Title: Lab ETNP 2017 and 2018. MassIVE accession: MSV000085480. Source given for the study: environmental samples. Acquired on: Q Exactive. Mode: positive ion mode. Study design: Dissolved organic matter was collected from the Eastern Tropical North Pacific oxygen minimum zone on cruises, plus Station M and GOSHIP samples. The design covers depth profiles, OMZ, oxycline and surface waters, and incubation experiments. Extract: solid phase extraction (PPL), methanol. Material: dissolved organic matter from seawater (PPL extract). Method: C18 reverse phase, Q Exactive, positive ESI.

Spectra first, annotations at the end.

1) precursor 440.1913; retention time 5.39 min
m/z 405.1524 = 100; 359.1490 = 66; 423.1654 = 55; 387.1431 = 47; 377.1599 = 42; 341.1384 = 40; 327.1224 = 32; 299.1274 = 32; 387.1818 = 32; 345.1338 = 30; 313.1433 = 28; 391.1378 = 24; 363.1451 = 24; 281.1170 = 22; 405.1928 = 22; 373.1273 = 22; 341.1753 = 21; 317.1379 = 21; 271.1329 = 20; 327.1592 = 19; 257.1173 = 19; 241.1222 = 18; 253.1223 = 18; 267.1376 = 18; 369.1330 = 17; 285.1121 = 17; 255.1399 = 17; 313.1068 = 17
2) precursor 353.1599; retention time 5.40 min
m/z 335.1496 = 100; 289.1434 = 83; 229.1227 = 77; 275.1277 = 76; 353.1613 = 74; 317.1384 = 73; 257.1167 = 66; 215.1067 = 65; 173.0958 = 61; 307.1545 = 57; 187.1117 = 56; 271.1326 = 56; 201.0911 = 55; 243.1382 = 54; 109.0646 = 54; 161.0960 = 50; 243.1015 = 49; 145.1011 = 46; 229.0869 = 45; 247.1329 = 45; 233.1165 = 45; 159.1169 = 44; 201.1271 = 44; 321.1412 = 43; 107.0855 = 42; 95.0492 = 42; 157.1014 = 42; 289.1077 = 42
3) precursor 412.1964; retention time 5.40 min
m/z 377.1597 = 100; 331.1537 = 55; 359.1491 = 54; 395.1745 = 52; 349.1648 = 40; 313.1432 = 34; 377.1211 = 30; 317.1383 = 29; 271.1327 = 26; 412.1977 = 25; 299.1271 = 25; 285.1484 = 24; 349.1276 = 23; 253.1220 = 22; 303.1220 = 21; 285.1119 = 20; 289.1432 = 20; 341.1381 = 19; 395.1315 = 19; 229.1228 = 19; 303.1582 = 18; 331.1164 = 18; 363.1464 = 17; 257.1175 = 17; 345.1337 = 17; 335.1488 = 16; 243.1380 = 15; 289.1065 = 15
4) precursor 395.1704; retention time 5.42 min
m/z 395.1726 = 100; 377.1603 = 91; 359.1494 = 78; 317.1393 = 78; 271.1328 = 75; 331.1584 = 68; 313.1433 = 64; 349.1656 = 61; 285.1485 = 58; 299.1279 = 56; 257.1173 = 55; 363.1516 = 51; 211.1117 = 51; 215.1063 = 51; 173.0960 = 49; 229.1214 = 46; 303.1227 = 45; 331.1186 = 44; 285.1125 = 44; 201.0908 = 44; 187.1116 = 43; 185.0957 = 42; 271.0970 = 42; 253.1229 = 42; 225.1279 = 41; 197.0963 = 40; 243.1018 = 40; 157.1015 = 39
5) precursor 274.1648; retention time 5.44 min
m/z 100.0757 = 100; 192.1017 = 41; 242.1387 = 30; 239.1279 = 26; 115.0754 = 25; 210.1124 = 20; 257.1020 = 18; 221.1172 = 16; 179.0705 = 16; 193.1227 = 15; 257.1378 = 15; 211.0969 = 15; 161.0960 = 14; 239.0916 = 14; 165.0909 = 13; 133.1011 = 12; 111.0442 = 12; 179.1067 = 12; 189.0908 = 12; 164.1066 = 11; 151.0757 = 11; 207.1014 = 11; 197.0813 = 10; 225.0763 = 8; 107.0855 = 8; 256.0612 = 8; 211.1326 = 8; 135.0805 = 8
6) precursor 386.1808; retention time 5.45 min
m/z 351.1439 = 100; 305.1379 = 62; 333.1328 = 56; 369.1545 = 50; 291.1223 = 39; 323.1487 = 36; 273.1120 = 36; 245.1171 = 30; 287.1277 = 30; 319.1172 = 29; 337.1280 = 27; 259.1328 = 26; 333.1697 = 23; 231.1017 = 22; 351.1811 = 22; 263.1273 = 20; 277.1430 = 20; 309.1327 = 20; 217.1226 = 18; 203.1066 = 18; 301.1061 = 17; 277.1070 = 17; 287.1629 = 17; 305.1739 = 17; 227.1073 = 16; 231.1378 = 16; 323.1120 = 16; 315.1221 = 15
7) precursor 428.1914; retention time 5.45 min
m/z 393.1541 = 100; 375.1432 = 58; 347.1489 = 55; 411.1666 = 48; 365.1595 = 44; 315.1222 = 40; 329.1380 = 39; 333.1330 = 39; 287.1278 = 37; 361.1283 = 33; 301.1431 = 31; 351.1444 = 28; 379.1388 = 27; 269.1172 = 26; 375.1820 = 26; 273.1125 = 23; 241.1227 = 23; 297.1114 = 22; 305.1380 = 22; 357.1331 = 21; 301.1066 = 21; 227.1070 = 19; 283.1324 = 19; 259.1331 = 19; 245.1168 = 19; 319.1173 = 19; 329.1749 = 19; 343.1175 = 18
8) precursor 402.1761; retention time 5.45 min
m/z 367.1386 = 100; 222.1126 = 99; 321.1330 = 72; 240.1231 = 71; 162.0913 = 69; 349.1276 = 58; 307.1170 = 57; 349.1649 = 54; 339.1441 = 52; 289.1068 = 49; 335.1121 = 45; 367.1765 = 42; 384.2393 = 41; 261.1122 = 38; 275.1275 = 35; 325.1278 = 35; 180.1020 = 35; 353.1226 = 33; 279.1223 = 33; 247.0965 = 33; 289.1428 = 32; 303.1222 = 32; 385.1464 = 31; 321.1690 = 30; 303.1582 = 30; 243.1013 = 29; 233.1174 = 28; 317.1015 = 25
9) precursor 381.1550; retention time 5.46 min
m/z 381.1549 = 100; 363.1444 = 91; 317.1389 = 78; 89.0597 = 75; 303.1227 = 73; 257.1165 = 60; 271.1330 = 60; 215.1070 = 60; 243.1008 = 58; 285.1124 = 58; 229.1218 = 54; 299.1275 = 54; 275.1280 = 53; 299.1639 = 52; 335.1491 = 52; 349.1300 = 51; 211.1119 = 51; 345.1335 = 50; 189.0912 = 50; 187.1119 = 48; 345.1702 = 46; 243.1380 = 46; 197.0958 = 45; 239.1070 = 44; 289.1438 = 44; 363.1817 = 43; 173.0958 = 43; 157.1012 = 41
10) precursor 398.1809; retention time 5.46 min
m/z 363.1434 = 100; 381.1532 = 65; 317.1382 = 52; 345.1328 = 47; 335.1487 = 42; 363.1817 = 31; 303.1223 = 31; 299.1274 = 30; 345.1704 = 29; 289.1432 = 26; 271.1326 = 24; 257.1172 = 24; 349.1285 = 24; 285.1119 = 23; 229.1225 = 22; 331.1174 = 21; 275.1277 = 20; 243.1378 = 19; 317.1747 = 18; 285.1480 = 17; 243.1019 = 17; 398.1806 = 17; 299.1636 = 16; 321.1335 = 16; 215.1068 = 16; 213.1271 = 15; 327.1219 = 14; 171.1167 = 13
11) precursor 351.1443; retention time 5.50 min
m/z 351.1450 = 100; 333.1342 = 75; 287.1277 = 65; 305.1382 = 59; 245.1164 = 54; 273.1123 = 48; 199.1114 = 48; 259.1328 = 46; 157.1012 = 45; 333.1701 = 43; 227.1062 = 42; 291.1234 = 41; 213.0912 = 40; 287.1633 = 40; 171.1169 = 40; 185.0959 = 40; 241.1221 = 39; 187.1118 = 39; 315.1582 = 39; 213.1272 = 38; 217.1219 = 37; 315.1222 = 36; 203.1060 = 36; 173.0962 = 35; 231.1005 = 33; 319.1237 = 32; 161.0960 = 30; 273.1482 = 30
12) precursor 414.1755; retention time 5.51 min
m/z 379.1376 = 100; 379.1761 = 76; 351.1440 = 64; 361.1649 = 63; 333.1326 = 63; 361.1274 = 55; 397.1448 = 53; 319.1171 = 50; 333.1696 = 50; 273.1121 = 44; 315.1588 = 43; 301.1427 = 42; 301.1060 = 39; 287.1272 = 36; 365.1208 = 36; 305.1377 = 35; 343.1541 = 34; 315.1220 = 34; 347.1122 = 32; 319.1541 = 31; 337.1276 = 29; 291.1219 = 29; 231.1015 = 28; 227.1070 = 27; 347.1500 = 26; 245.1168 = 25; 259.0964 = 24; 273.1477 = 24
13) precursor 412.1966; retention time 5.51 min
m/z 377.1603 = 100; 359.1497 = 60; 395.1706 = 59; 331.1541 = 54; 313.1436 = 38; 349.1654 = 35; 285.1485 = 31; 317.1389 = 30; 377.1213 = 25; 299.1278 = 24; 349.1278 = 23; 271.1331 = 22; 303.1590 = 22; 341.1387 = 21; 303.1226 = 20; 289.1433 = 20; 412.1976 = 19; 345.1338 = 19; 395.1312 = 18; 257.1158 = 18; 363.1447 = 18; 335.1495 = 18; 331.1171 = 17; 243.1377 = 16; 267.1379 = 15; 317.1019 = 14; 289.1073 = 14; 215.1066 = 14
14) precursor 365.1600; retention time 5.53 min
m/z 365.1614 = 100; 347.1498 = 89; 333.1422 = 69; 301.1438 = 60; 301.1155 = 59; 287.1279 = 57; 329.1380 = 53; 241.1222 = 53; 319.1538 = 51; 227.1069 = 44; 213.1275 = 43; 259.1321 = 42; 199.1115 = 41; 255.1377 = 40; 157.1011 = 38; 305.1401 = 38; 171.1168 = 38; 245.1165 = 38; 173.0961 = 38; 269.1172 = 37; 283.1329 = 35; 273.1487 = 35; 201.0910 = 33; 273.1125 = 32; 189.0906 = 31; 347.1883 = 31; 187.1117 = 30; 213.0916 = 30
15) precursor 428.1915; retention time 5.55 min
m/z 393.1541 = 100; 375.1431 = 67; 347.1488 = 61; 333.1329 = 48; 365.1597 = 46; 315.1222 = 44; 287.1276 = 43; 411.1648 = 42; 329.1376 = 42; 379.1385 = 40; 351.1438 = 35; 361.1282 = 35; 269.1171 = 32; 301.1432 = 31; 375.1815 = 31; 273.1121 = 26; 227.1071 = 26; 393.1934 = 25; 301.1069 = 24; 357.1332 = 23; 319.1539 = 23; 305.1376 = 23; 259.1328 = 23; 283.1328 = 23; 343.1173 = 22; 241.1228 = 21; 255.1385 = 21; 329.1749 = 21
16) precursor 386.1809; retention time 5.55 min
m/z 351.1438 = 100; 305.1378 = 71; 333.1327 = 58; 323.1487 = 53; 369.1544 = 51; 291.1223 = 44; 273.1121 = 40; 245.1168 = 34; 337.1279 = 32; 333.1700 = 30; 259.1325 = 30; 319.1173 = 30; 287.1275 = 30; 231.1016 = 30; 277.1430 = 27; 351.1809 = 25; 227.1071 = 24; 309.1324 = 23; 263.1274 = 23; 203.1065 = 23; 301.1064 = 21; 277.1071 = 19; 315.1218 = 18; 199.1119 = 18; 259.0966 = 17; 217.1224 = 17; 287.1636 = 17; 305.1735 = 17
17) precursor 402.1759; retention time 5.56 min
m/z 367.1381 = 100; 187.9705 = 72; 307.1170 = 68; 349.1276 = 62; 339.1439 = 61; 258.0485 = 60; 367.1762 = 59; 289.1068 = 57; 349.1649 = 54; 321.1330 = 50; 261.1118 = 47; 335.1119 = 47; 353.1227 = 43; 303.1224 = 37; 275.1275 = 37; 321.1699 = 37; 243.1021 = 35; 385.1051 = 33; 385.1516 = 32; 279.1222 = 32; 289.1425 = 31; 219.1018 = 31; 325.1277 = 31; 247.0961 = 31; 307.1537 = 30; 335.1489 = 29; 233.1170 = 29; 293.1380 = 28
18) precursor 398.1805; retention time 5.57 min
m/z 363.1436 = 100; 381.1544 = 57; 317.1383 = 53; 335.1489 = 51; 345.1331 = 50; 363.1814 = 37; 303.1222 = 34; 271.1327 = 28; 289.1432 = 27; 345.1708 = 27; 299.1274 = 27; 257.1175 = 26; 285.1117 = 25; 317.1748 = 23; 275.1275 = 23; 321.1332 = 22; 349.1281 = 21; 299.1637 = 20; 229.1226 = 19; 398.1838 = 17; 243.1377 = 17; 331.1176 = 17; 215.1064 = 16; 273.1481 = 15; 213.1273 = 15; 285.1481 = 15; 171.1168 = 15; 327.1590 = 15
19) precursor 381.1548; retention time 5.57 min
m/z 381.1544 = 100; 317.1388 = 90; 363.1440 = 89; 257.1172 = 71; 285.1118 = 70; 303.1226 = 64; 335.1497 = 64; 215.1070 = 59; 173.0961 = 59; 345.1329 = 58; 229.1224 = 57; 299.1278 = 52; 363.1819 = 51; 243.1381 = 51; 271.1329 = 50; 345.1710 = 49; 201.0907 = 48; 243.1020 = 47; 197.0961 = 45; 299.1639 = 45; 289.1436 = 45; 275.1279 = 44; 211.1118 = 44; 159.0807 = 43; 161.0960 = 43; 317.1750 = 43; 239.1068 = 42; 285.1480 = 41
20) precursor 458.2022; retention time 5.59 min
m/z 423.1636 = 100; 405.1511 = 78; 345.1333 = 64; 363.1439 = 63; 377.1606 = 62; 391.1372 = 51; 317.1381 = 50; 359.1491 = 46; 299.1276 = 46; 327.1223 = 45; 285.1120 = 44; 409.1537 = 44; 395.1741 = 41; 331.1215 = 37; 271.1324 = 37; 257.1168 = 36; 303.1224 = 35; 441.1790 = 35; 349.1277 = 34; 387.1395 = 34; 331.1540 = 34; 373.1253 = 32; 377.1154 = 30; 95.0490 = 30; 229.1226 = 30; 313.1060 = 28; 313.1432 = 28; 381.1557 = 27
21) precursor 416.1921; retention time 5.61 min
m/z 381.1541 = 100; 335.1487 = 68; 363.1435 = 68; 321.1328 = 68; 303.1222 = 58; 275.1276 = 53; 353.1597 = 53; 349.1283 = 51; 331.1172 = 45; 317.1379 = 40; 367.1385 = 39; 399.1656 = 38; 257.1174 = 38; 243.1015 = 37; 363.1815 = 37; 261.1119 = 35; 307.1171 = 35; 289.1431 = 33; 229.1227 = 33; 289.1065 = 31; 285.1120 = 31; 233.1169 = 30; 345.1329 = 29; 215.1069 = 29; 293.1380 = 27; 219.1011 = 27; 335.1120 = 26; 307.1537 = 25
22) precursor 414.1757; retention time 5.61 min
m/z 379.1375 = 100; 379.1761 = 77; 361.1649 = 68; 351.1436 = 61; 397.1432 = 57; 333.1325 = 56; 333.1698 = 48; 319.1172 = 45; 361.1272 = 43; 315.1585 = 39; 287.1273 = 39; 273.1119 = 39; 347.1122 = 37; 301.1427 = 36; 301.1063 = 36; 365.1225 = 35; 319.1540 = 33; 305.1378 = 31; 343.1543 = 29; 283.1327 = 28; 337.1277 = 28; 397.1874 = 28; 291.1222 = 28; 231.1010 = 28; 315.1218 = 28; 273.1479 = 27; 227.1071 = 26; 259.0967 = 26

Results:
1 (440.1913): Likely formula C21H26O9 ([M+NH4]+, ion C21H30NO9+).
Annotated peaks: 241.1222 C16H17O2+; 257.1173 C16H17O3+; 267.1376 C18H19O2+; 271.1329 C17H19O3+; 281.1170 C18H17O3+; 299.1274 C18H19O4+; 313.1068 C18H17O5+; 313.1433 C19H21O4+; 317.1379 C18H21O5+; 327.1224 C19H19O5+; 327.1592 C20H23O4+; 341.1384 C20H21O5+; 345.1338 C19H21O6+; 359.1490 C20H23O6+; 363.1451 C19H23O7+; 369.1330 C21H21O6+; 373.1273 C20H21O7+; 377.1599 C20H25O7+; 387.1431 C21H23O7+; 391.1378 C20H23O8+; 405.1524 C21H25O8+; 423.1654 C21H27O9+
2 (353.1599): Likely formula C18H24O7 ([M+H]+, ion C18H25O7+).
Annotated peaks: 95.0492 C6H7O+; 107.0855 C8H11+; 109.0646 C7H9O+; 145.1011 C11H13+; 157.1014 C12H13+; 159.1169 C12H15+; 161.0960 C11H13O+; 173.0958 C12H13O+; 187.1117 C13H15O+; 201.0911 C13H13O2+; 201.1271 C14H17O+; 215.1067 C14H15O2+; 229.1227 C15H17O2+; 233.1165 C14H17O3+; 243.1015 C15H15O3+; 243.1382 C16H19O2+; 247.1329 C15H19O3+; 257.1167 C16H17O3+; 271.1326 C17H19O3+; 275.1277 C16H19O4+; 289.1077 C16H17O5+; 289.1434 C17H21O4+; 307.1545 C17H23O5+; 317.1384 C18H21O5+; 335.1496 C18H23O6+; 353.1613 precursor
3 (412.1964): Likely formula C20H26O8 ([M+NH4]+, ion C20H30NO8+).
Annotated peaks: 229.1228 C15H17O2+; 243.1380 C16H19O2+; 253.1220 C17H17O2+; 271.1327 C17H19O3+; 285.1119 C17H17O4+; 285.1484 C18H21O3+; 289.1432 C17H21O4+; 299.1271 C18H19O4+; 303.1220 C17H19O5+; 303.1582 C18H23O4+; 313.1432 C19H21O4+; 317.1383 C18H21O5+; 331.1164 C18H19O6+; 331.1537 C19H23O5+; 335.1488 C18H23O6+; 341.1381 C20H21O5+; 345.1337 C19H21O6+; 349.1276 C18H21O7+; 349.1648 C19H25O6+; 359.1491 C20H23O6+; 377.1597 C20H25O7+; 412.1977 precursor
4 (395.1704): No confident match or formula.
5 (274.1648): Ion formula C13H24NO5+; adduct and structure open.
Annotated peaks: 100.0757 C5H10NO+; 107.0855 C8H11+; 111.0442 C6H7O2+; 115.0754 C6H11O2+; 133.1011 C10H13+; 135.0805 C9H11O+; 161.0960 C11H13O+; 164.1066 C10H14NO+; 165.0909 C10H13O2+; 179.0705 C10H11O3+; 179.1067 C11H15O2+; 189.0908 C12H13O2+; 192.1017 C11H14NO2+; 193.1227 C12H17O2+; 197.0813 C10H13O4+; 207.1014 C12H15O3+; 210.1124 C11H16NO3+; 211.0969 C11H15O4+; 211.1326 C12H19O3+; 221.1172 C13H17O3+; 239.1279 C13H19O4+; 242.1387 C12H20NO4+; 257.1378 C13H21O5+
6 (386.1808): Likely formula C18H24O8 ([M+NH4]+, ion C18H28NO8+).
Annotated peaks: 203.1066 C13H15O2+; 217.1226 C14H17O2+; 227.1073 C15H15O2+; 231.1378 C15H19O2+; 245.1171 C15H17O3+; 259.1328 C16H19O3+; 263.1273 C15H19O4+; 273.1120 C16H17O4+; 277.1070 C15H17O5+; 277.1430 C16H21O4+; 287.1277 C17H19O4+; 291.1223 C16H19O5+; 301.1061 C17H17O5+; 305.1379 C17H21O5+; 309.1327 C16H21O6+; 315.1221 C18H19O5+; 319.1172 C17H19O6+; 323.1120 C16H19O7+; 323.1487 C17H23O6+; 333.1328 C18H21O6+; 337.1280 C17H21O7+; 351.1439 C18H23O7+; 369.1545 C18H25O8+
7 (428.1914): Likely formula C20H26O9 ([M+NH4]+, ion C20H30NO9+).
Annotated peaks: 227.1070 C15H15O2+; 245.1168 C15H17O3+; 259.1331 C16H19O3+; 269.1172 C17H17O3+; 283.1324 C18H19O3+; 287.1278 C17H19O4+; 297.1114 C18H17O4+; 301.1066 C17H17O5+; 301.1431 C18H21O4+; 305.1380 C17H21O5+; 315.1222 C18H19O5+; 319.1173 C17H19O6+; 329.1380 C19H21O5+; 333.1330 C18H21O6+; 343.1175 C19H19O6+; 347.1489 C19H23O6+; 351.1444 C18H23O7+; 357.1331 C20H21O6+; 361.1283 C19H21O7+; 365.1595 C19H25O7+; 375.1432 C20H23O7+; 379.1388 C19H23O8+; 393.1541 C20H25O8+; 411.1666 C20H27O9+
8 (402.1761): Ion formula C18H28NO9+; adduct and structure open.
Annotated peaks: 162.0913 C10H12NO+; 180.1020 C10H14NO2+; 222.1126 C12H16NO3+; 233.1174 C14H17O3+; 240.1231 C12H18NO4+; 243.1013 C15H15O3+; 261.1122 C15H17O4+; 275.1275 C16H19O4+; 279.1223 C15H19O5+; 289.1068 C16H17O5+; 289.1428 C17H21O4+; 303.1222 C17H19O5+; 307.1170 C16H19O6+; 317.1015 C17H17O6+; 321.1330 C17H21O6+; 325.1278 C16H21O7+; 335.1121 C17H19O7+; 339.1441 C17H23O7+; 349.1276 C18H21O7+; 353.1226 C17H21O8+; 367.1386 C18H23O8+
9 (381.1550): Likely formula C19H24O8 ([M+H]+, ion C19H25O8+).
Annotated peaks: 89.0597 C4H9O2+; 157.1012 C12H13+; 173.0958 C12H13O+; 187.1119 C13H15O+; 189.0912 C12H13O2+; 197.0958 C14H13O+; 211.1119 C15H15O+; 215.1070 C14H15O2+; 229.1218 C15H17O2+; 239.1070 C16H15O2+; 243.1008 C15H15O3+; 243.1380 C16H19O2+; 257.1165 C16H17O3+; 271.1330 C17H19O3+; 275.1280 C16H19O4+; 285.1124 C17H17O4+; 289.1438 C17H21O4+; 299.1275 C18H19O4+; 303.1227 C17H19O5+; 317.1389 C18H21O5+; 335.1491 C18H23O6+; 345.1335 C19H21O6+; 363.1444 C19H23O7+; 381.1549 precursor
10 (398.1809): Likely formula C19H24O8 ([M+NH4]+, ion C19H28NO8+).
Annotated peaks: 171.1167 C13H15+; 213.1271 C15H17O+; 215.1068 C14H15O2+; 229.1225 C15H17O2+; 243.1378 C16H19O2+; 257.1172 C16H17O3+; 271.1326 C17H19O3+; 275.1277 C16H19O4+; 285.1119 C17H17O4+; 285.1480 C18H21O3+; 289.1432 C17H21O4+; 299.1274 C18H19O4+; 303.1223 C17H19O5+; 317.1382 C18H21O5+; 321.1335 C17H21O6+; 327.1219 C19H19O5+; 331.1174 C18H19O6+; 335.1487 C18H23O6+; 345.1328 C19H21O6+; 349.1285 C18H21O7+; 363.1434 C19H23O7+; 381.1532 C19H25O8+; 398.1806 precursor
11 (351.1443): Ion formula C18H23O7+; adduct and structure open.
Annotated peaks: 157.1012 C12H13+; 161.0960 C11H13O+; 171.1169 C13H15+; 173.0962 C12H13O+; 185.0959 C13H13O+; 187.1118 C13H15O+; 199.1114 C14H15O+; 203.1060 C13H15O2+; 213.0912 C14H13O2+; 213.1272 C15H17O+; 217.1219 C14H17O2+; 227.1062 C15H15O2+; 231.1005 C14H15O3+; 241.1221 C16H17O2+; 245.1164 C15H17O3+; 259.1328 C16H19O3+; 273.1123 C16H17O4+; 273.1482 C17H21O3+; 287.1277 C17H19O4+; 291.1234 C16H19O5+; 305.1382 C17H21O5+; 315.1222 C18H19O5+; 333.1342 C18H21O6+; 351.1450 precursor
12 (414.1755): Likely formula C19H24O9 ([M+NH4]+, ion C19H28NO9+).
Annotated peaks: 227.1070 C15H15O2+; 231.1015 C14H15O3+; 245.1168 C15H17O3+; 273.1121 C16H17O4+; 273.1477 C17H21O3+; 287.1272 C17H19O4+; 291.1219 C16H19O5+; 301.1060 C17H17O5+; 301.1427 C18H21O4+; 305.1377 C17H21O5+; 315.1220 C18H19O5+; 319.1171 C17H19O6+; 319.1541 C18H23O5+; 333.1326 C18H21O6+; 337.1276 C17H21O7+; 347.1122 C18H19O7+; 351.1440 C18H23O7+; 361.1274 C19H21O7+; 379.1376 C19H23O8+
13 (412.1966): Likely formula C20H26O8 ([M+NH4]+, ion C20H30NO8+).
Annotated peaks: 215.1066 C14H15O2+; 243.1377 C16H19O2+; 267.1379 C18H19O2+; 271.1331 C17H19O3+; 285.1485 C18H21O3+; 289.1433 C17H21O4+; 299.1278 C18H19O4+; 303.1226 C17H19O5+; 303.1590 C18H23O4+; 313.1436 C19H21O4+; 317.1019 C17H17O6+; 317.1389 C18H21O5+; 331.1171 C18H19O6+; 331.1541 C19H23O5+; 335.1495 C18H23O6+; 341.1387 C20H21O5+; 345.1338 C19H21O6+; 349.1278 C18H21O7+; 349.1654 C19H25O6+; 359.1497 C20H23O6+; 363.1447 C19H23O7+; 377.1603 C20H25O7+; 395.1706 C20H27O8+; 412.1976 precursor
14 (365.1600): Likely formula C19H24O7 ([M+H]+, ion C19H25O7+).
Annotated peaks: 157.1011 C12H13+; 171.1168 C13H15+; 173.0961 C12H13O+; 187.1117 C13H15O+; 189.0906 C12H13O2+; 199.1115 C14H15O+; 201.0910 C13H13O2+; 213.0916 C14H13O2+; 213.1275 C15H17O+; 227.1069 C15H15O2+; 241.1222 C16H17O2+; 245.1165 C15H17O3+; 255.1377 C17H19O2+; 259.1321 C16H19O3+; 269.1172 C17H17O3+; 273.1125 C16H17O4+; 273.1487 C17H21O3+; 283.1329 C18H19O3+; 287.1279 C17H19O4+; 301.1438 C18H21O4+; 319.1538 C18H23O5+; 329.1380 C19H21O5+; 347.1498 C19H23O6+; 365.1614 precursor
15 (428.1915): Likely formula C20H26O9 ([M+NH4]+, ion C20H30NO9+).
Annotated peaks: 227.1071 C15H15O2+; 255.1385 C17H19O2+; 259.1328 C16H19O3+; 269.1171 C17H17O3+; 283.1328 C18H19O3+; 287.1276 C17H19O4+; 301.1069 C17H17O5+; 301.1432 C18H21O4+; 305.1376 C17H21O5+; 315.1222 C18H19O5+; 319.1539 C18H23O5+; 329.1376 C19H21O5+; 333.1329 C18H21O6+; 343.1173 C19H19O6+; 347.1488 C19H23O6+; 351.1438 C18H23O7+; 357.1332 C20H21O6+; 361.1282 C19H21O7+; 365.1597 C19H25O7+; 375.1431 C20H23O7+; 379.1385 C19H23O8+; 393.1541 C20H25O8+; 411.1648 C20H27O9+
16 (386.1809): Likely formula C18H24O8 ([M+NH4]+, ion C18H28NO8+).
Annotated peaks: 199.1119 C14H15O+; 203.1065 C13H15O2+; 217.1224 C14H17O2+; 227.1071 C15H15O2+; 245.1168 C15H17O3+; 259.0966 C15H15O4+; 259.1325 C16H19O3+; 263.1274 C15H19O4+; 273.1121 C16H17O4+; 277.1071 C15H17O5+; 277.1430 C16H21O4+; 287.1275 C17H19O4+; 291.1223 C16H19O5+; 301.1064 C17H17O5+; 305.1378 C17H21O5+; 309.1324 C16H21O6+; 315.1218 C18H19O5+; 319.1173 C17H19O6+; 323.1487 C17H23O6+; 333.1327 C18H21O6+; 337.1279 C17H21O7+; 351.1438 C18H23O7+; 369.1544 C18H25O8+
17 (402.1759): Likely formula C18H24O9 ([M+NH4]+, ion C18H28NO9+).
Annotated peaks: 219.1018 C13H15O3+; 233.1170 C14H17O3+; 243.1021 C15H15O3+; 261.1118 C15H17O4+; 275.1275 C16H19O4+; 279.1222 C15H19O5+; 289.1068 C16H17O5+; 289.1425 C17H21O4+; 293.1380 C16H21O5+; 303.1224 C17H19O5+; 307.1170 C16H19O6+; 307.1537 C17H23O5+; 321.1330 C17H21O6+; 325.1277 C16H21O7+; 335.1119 C17H19O7+; 339.1439 C17H23O7+; 349.1276 C18H21O7+; 353.1227 C17H21O8+; 367.1381 C18H23O8+
18 (398.1805): Likely formula C19H24O8 ([M+NH4]+, ion C19H28NO8+).
Annotated peaks: 171.1168 C13H15+; 213.1273 C15H17O+; 215.1064 C14H15O2+; 229.1226 C15H17O2+; 243.1377 C16H19O2+; 257.1175 C16H17O3+; 271.1327 C17H19O3+; 273.1481 C17H21O3+; 275.1275 C16H19O4+; 285.1117 C17H17O4+; 285.1481 C18H21O3+; 289.1432 C17H21O4+; 299.1274 C18H19O4+; 303.1222 C17H19O5+; 317.1383 C18H21O5+; 321.1332 C17H21O6+; 331.1176 C18H19O6+; 335.1489 C18H23O6+; 345.1331 C19H21O6+; 349.1281 C18H21O7+; 363.1436 C19H23O7+; 381.1544 C19H25O8+; 398.1838 precursor
19 (381.1548): Ion formula C19H25O8+; adduct and structure open.
Annotated peaks: 159.0807 C11H11O+; 161.0960 C11H13O+; 173.0961 C12H13O+; 197.0961 C14H13O+; 201.0907 C13H13O2+; 211.1118 C15H15O+; 215.1070 C14H15O2+; 229.1224 C15H17O2+; 239.1068 C16H15O2+; 243.1020 C15H15O3+; 243.1381 C16H19O2+; 257.1172 C16H17O3+; 271.1329 C17H19O3+; 275.1279 C16H19O4+; 285.1118 C17H17O4+; 285.1480 C18H21O3+; 289.1436 C17H21O4+; 299.1278 C18H19O4+; 303.1226 C17H19O5+; 317.1388 C18H21O5+; 335.1497 C18H23O6+; 345.1329 C19H21O6+; 363.1440 C19H23O7+; 381.1544 precursor
20 (458.2022): Likely formula C21H28O10 ([M+NH4]+, ion C21H32NO10+).
Annotated peaks: 95.0490 C6H7O+; 229.1226 C15H17O2+; 299.1276 C18H19O4+; 313.1060 C18H17O5+; 313.1432 C19H21O4+; 317.1381 C18H21O5+; 327.1223 C19H19O5+; 331.1540 C19H23O5+; 345.1333 C19H21O6+; 349.1277 C18H21O7+; 359.1491 C20H23O6+; 363.1439 C19H23O7+; 377.1606 C20H25O7+; 381.1557 C19H25O8+; 391.1372 C20H23O8+; 423.1636 C21H27O9+
21 (416.1921): Likely formula C19H26O9 ([M+NH4]+, ion C19H30NO9+).
Annotated peaks: 215.1069 C14H15O2+; 219.1011 C13H15O3+; 233.1169 C14H17O3+; 257.1174 C16H17O3+; 275.1276 C16H19O4+; 285.1120 C17H17O4+; 289.1065 C16H17O5+; 289.1431 C17H21O4+; 293.1380 C16H21O5+; 303.1222 C17H19O5+; 307.1171 C16H19O6+; 307.1537 C17H23O5+; 317.1379 C18H21O5+; 321.1328 C17H21O6+; 331.1172 C18H19O6+; 335.1120 C17H19O7+; 335.1487 C18H23O6+; 345.1329 C19H21O6+; 349.1283 C18H21O7+; 353.1597 C18H25O7+; 363.1435 C19H23O7+; 367.1385 C18H23O8+; 381.1541 C19H25O8+; 399.1656 C19H27O9+
22 (414.1757): Likely formula C19H24O9 ([M+NH4]+, ion C19H28NO9+).
Annotated peaks: 227.1071 C15H15O2+; 231.1010 C14H15O3+; 273.1119 C16H17O4+; 273.1479 C17H21O3+; 283.1327 C18H19O3+; 287.1273 C17H19O4+; 291.1222 C16H19O5+; 301.1063 C17H17O5+; 301.1427 C18H21O4+; 305.1378 C17H21O5+; 315.1218 C18H19O5+; 319.1172 C17H19O6+; 319.1540 C18H23O5+; 333.1325 C18H21O6+; 337.1277 C17H21O7+; 347.1122 C18H19O7+; 351.1436 C18H23O7+; 361.1272 C19H21O7+; 365.1225 C18H21O8+; 379.1375 C19H23O8+
